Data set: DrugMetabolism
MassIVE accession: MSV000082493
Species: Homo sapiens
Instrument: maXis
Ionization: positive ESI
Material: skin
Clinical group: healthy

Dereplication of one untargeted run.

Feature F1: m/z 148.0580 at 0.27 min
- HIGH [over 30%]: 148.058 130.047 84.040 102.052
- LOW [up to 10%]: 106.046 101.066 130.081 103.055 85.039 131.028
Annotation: Ion formula C3H11NNaO4+; adduct and structure open. Another ion of the same compound would help confirm this.
Fragment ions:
- m/z 84.040 C2H7NNaO+ (loss of CH2O2 + H2O)
- m/z 130.047 C3H9NNaO3+ (loss of H2O)
- m/z 148.058 precursor

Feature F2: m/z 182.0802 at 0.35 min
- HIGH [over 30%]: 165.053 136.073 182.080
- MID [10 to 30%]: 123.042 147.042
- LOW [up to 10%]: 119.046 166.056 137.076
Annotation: Putatively Tyrosine (C9H11NO3, [M+H]+): NC(Cc1ccc(O)cc1)C(=O)O.
Fragment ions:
- m/z 147.042 C9H7O2+ (loss of H2O + NH3)
- m/z 165.053 C9H9O3+ (loss of NH3)
- m/z 182.080 precursor

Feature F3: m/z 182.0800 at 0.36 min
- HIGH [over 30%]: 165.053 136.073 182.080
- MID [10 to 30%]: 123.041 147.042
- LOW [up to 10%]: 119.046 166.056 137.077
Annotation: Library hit: Tyrosine; C9H11NO3; [M+H]+; NC(Cc1ccc(O)cc1)C(=O)O. Belongs to Organic acids and derivatives > Carboxylic acids and derivatives.
Fragment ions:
- m/z 147.042 C9H7O2+ (loss of H2O + NH3)
- m/z 165.053 C9H9O3+ (loss of NH3)
- m/z 182.080 precursor

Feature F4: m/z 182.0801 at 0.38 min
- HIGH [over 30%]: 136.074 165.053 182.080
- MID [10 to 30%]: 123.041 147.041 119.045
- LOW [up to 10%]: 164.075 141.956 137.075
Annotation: Level 2: Tyrosine | C9H11NO3 | [M+H]+ | NC(Cc1ccc(O)cc1)C(=O)O.
Fragment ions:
- m/z 136.074 C8H10NO+ (loss of CH2O2)
- m/z 165.053 C9H9O3+ (loss of NH3)
- m/z 182.080 precursor

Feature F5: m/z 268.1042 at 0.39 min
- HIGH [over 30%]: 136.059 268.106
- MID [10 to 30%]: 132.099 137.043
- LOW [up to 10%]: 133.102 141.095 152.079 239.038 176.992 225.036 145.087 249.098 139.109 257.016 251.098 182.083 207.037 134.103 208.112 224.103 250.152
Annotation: Likely formula C10H13N5O4 ([M+H]+, ion C10H14N5O4+).
Chance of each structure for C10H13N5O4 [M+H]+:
- Adenosine, Nc1ncnc2c1ncn2C1OC(CO)C(O)C1O 0.28
- none of these 0.72
Fragment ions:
- m/z 136.059 C4H10NO4+
- m/z 145.087 C7H13O3+
- m/z 268.106 precursor

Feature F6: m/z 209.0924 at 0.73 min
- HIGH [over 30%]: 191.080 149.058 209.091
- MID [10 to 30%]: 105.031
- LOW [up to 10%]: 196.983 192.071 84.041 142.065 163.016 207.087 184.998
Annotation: Ion formula probably C10H13N2O3+.
Fragment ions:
- m/z 105.031 C2H5N2O3+
- m/z 149.058 C9H9O2+ (loss of CH4N2O)
- m/z 191.080 C10H11N2O2+ (loss of H2O)
- m/z 209.091 precursor

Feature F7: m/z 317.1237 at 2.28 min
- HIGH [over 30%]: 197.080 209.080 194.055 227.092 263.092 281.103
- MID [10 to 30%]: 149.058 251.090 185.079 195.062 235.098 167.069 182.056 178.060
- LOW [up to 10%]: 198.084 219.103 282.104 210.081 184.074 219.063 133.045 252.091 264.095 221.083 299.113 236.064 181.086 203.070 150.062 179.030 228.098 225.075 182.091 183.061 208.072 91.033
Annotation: Likely formula C14H20O8 ([M+H]+, ion C14H21O8+).
Fragment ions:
- m/z 149.058 C9H9O2+
- m/z 167.069 C9H11O3+
- m/z 181.086 C10H13O3+
- m/z 185.079 C9H13O4+
- m/z 197.080 C10H13O4+
- m/z 203.070 C12H11O3+
- m/z 209.080 C11H13O4+
- m/z 219.063 C12H11O4+ (loss of C2H10O4)
- m/z 225.075 C11H13O5+ (loss of C3H8O3)
- m/z 227.092 C11H15O5+ (loss of C3H6O3)
- m/z 251.090 C13H15O5+ (loss of CH6O3)
- m/z 263.092 C14H15O5+ (loss of 3 H2O)
- m/z 281.103 C14H17O6+ (loss of 2 H2O)
- m/z 299.113 C14H19O7+ (loss of H2O)

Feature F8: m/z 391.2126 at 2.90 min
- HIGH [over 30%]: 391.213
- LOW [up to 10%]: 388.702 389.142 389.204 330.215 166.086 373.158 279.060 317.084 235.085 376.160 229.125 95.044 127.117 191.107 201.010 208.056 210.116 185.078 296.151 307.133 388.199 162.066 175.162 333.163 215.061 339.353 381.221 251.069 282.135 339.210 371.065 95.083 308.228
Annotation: Unassigned.

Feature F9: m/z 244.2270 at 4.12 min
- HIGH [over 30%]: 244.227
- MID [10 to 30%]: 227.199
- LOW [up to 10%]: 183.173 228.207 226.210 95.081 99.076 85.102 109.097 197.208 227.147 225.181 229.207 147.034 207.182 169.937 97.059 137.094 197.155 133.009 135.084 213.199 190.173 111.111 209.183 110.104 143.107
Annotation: Ion formula C14H30NO2+; adduct and structure open.
Fragment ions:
- m/z 85.102 C6H13+
- m/z 183.173 C12H23O+ (loss of C2H7NO)
- m/z 227.199 C14H27O2+ (loss of NH3)
- m/z 244.227 precursor

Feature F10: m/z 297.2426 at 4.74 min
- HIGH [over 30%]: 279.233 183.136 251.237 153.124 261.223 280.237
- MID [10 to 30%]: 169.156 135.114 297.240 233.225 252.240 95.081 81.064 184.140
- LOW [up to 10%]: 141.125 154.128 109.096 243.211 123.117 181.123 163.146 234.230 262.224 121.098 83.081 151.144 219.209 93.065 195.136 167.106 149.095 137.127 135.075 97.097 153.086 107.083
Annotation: Ion formula C18H33O3+; adduct and structure open.
Fragment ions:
- m/z 123.117 C9H15+
- m/z 141.125 C9H17O+
- m/z 149.095 C10H13O+
- m/z 163.146 C12H19+
- m/z 167.106 C10H15O2+
- m/z 169.156 C11H21O+
- m/z 181.123 C11H17O2+
- m/z 183.136 C11H19O2+
- m/z 195.136 C12H19O2+
- m/z 219.209 C16H27+ (loss of C2H6O3)
- m/z 233.225 C17H29+ (loss of CH2O2 + H2O)
- m/z 243.211 C18H27+ (loss of 3 H2O)
- m/z 251.237 C17H31O+ (loss of CH2O2)
- m/z 261.223 C18H29O+ (loss of 2 H2O)
- m/z 279.233 C18H31O2+ (loss of H2O)
- m/z 297.240 precursor

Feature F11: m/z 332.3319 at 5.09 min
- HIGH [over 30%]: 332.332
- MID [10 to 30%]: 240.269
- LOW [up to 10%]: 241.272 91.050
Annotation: Benzyl-dimethyl-tetradecylammonium, CCCCCCCCCCCCCC[N+](C)(C)Cc1ccccc1 or a close isomer (C23H42N, [M]+). Class: Benzene and substituted derivatives.
Chance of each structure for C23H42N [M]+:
- Benzyl-dimethyl-tetradecylammonium, CCCCCCCCCCCCCC[N+](C)(C)Cc1ccccc1 0.97
- none of these 0.03
Fragment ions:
- m/z 240.269 C16H34N+ (loss of C7H8)
- m/z 332.332 precursor

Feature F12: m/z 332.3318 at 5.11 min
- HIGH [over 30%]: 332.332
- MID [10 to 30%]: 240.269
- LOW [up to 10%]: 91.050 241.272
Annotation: Benzyl-dimethyl-tetradecylammonium, CCCCCCCCCCCCCC[N+](C)(C)Cc1ccccc1 or a close isomer (C23H42N, [M]+). Class: Benzene and substituted derivatives.
Chance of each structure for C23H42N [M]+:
- Benzyl-dimethyl-tetradecylammonium, CCCCCCCCCCCCCC[N+](C)(C)Cc1ccccc1 0.97
- none of these 0.03
Fragment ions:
- m/z 240.269 C16H34N+ (loss of C7H8)
- m/z 332.332 precursor

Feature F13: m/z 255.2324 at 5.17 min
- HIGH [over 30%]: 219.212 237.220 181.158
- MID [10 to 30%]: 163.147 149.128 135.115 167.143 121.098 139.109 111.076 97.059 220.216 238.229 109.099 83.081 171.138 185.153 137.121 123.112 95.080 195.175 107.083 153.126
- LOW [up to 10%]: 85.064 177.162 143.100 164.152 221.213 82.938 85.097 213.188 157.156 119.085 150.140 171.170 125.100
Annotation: Ion formula C16H31O2+; adduct and structure open.
Fragment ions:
- m/z 85.064 C5H9O+
- m/z 119.085 C9H11+
- m/z 135.115 C10H15+
- m/z 153.126 C10H17O+
- m/z 157.156 C10H21O+ (loss of C6H10O)
- m/z 167.143 C11H19O+ (loss of C5H12O)
- m/z 171.138 C10H19O2+ (loss of C6H12)
- m/z 177.162 C13H21+ (loss of C3H10O2)
- m/z 181.158 C12H21O+ (loss of C4H10O)
- m/z 185.153 C11H21O2+ (loss of C5H10)
- m/z 195.175 C13H23O+ (loss of C3H8O)
- m/z 219.212 C16H27+ (loss of 2 H2O)
- m/z 237.220 C16H29O+ (loss of H2O)

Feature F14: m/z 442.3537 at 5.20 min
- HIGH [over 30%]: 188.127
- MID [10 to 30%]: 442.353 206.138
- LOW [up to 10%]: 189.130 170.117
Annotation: Likely formula C25H47NO5 ([M+H]+, ion C25H48NO5+). Class: Fatty Acyls.
Fragment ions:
- m/z 188.127 C9H18NO3+
- m/z 206.138 C9H20NO4+
- m/z 442.353 precursor

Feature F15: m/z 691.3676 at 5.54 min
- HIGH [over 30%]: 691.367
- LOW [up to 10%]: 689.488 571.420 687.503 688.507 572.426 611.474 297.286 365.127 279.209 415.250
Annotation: Not annotated.

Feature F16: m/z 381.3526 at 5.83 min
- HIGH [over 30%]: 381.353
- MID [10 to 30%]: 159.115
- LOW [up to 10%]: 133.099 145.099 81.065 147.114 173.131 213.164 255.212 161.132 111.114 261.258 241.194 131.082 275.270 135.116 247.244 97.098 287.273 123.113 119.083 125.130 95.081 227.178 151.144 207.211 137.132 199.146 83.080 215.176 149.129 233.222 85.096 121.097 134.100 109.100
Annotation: Ion formula C28H45+; adduct and structure open. Class: Steroids and steroid derivatives.
Fragment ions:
- m/z 109.100 C8H13+
- m/z 119.083 C9H11+
- m/z 133.099 C10H13+
- m/z 135.116 C10H15+
- m/z 137.132 C10H17+
- m/z 145.099 C11H13+
- m/z 159.115 C12H15+
- m/z 161.132 C12H17+
- m/z 173.131 C13H17+
- m/z 199.146 C15H19+
- m/z 207.211 C15H27+
- m/z 213.164 C16H21+
- m/z 215.176 C16H23+
- m/z 227.178 C17H23+
- m/z 241.194 C18H25+
- m/z 255.212 C19H27+
- m/z 261.258 C19H33+
- m/z 275.270 C20H35+
- m/z 287.273 C21H35+ (loss of C7H10)
- m/z 381.353 precursor

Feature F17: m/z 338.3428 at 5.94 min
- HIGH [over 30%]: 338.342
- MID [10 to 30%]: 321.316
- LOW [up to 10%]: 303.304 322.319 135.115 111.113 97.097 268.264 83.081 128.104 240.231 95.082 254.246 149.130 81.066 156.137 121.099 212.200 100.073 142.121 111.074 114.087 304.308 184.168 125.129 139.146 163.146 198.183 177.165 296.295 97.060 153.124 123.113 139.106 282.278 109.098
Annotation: [M+H]+ of FA 22:1 amide, C22H43NO.
Fragment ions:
- m/z 121.099 C9H13+
- m/z 135.115 C10H15+
- m/z 142.121 C8H16NO+
- m/z 156.137 C9H18NO+
- m/z 163.146 C12H19+
- m/z 177.165 C13H21+
- m/z 184.168 C11H22NO+
- m/z 198.183 C12H24NO+
- m/z 212.200 C13H26NO+
- m/z 240.231 C15H30NO+ (loss of C7H14)
- m/z 254.246 C16H32NO+ (loss of C6H12)
- m/z 268.264 C17H34NO+ (loss of C5H10)
- m/z 282.278 C18H36NO+ (loss of C4H8)
- m/z 296.295 C19H38NO+ (loss of C3H6)
- m/z 303.304 C22H39+ (loss of H2O + NH3)
- m/z 321.316 C22H41O+ (loss of NH3)
- m/z 338.342 precursor

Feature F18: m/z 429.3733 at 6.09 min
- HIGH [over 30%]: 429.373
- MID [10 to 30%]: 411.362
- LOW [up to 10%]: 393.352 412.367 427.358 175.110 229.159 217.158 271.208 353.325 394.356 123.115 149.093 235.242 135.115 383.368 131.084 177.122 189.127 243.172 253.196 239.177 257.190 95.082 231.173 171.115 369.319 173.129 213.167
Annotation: Ion formula C29H49O2+; adduct and structure open.
Fragment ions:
- m/z 123.115 C9H15+
- m/z 131.084 C10H11+
- m/z 135.115 C10H15+
- m/z 171.115 C13H15+
- m/z 175.110 C12H15O+
- m/z 189.127 C13H17O+
- m/z 217.158 C15H21O+
- m/z 229.159 C16H21O+
- m/z 231.173 C16H23O+
- m/z 235.242 C17H31+
- m/z 243.172 C17H23O+
- m/z 257.190 C18H25O+
- m/z 383.368 C28H47+ (loss of CH2O2)
- m/z 393.352 C29H45+ (loss of 2 H2O)
- m/z 411.362 C29H47O+ (loss of H2O)
- m/z 429.373 precursor
